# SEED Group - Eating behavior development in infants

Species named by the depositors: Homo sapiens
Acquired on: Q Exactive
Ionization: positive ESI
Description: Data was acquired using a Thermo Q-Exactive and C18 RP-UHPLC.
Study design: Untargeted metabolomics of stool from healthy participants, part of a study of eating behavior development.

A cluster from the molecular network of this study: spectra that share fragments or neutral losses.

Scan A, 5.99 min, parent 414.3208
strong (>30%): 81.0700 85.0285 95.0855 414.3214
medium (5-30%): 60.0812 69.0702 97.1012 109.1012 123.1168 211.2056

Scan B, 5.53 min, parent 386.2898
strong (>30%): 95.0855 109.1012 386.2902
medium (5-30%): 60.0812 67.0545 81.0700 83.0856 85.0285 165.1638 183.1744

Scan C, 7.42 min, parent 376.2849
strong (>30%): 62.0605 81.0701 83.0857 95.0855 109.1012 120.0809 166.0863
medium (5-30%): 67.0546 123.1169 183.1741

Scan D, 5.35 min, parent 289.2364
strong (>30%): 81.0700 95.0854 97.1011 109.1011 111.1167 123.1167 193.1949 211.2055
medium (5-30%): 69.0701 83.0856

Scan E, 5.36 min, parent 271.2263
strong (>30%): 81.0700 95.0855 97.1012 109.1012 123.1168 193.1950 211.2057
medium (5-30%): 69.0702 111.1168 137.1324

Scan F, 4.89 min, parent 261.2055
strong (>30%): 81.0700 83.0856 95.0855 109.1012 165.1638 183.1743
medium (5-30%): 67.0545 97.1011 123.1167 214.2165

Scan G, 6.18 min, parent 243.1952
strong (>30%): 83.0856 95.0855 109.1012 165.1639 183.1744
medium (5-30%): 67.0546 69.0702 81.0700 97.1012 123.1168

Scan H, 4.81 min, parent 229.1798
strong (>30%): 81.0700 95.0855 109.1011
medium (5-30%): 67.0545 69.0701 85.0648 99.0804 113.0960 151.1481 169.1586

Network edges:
A vs B: delta m/z 28.0310, +C2H4
B vs G: delta m/z 143.0946, +C7H13NO2
B vs F: delta m/z 125.0843, +C7H11NO
E vs G: delta m/z 28.0311, +C2H4
G vs H: delta m/z 14.0154, +CH2
C vs G: delta m/z 133.0896, +C9H11N
D vs F: delta m/z 28.0309, +C2H4

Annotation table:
A: Level 3: CAR 16:1;O | C23H43NO5 | [M+H]+.
B: Composition C21H40NO5+; not identified further.
G: Assigned ions: 109.1012 C8H13+, 95.0855 C7H11+. Composition C14H27O3+; not identified further. (p = 1.00)
F: Peaks explained: 183.1743 C12H23O+, 165.1638 C12H21+, 109.1012 C8H13+, 95.0855 C7H11+, 83.0856 C6H11+, 81.0700 C6H9+. Likely formula C14H28O4 ([M+H]+, ion C14H29O4+). (p = 0.97)
E: Main product ions: 211.2057 C14H27O+, 109.1012 C8H13+, 95.0855 C7H11+, 81.0700 C6H9+. Composition C16H31O3+; not identified further. Likely class: Fatty Acyls. (p = 1.00)
H: Likely formula C13H24O3 ([M+H]+, ion C13H25O3+). (p = 0.74)
C: Fragments: 166.0863 C9H12NO2+, 120.0809 C8H10N+, 109.1012 C8H13+, 95.0855 C7H11+. Composition C23H38NO3+; not identified further. Likely class: Carboxylic acids and derivatives. (p = 0.99)
D: Likely formula C16H32O4 ([M+H]+, ion C16H33O4+).
